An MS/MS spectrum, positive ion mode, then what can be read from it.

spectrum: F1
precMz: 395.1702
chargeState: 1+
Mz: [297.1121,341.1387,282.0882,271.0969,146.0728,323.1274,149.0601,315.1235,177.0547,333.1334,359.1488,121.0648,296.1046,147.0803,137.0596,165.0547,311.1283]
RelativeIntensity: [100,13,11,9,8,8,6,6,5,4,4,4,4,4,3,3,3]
ion: ["C18H17O4+","C20H21O5+","C17H14O4+•",null,null,"C20H19O4+","C9H9O2+","C18H19O5+","C10H9O3+","C18H21O6+","C20H23O6+","C8H9O+",null,null,null,null,null]
Assignment: Likely formula C20H26O8 ([M+H]+, ion C20H27O8+). Collision energy 27.5.

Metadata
Organism listed for the study: Taxus wallichiana var. chinensis
Acquired on: Q Exactive
Project: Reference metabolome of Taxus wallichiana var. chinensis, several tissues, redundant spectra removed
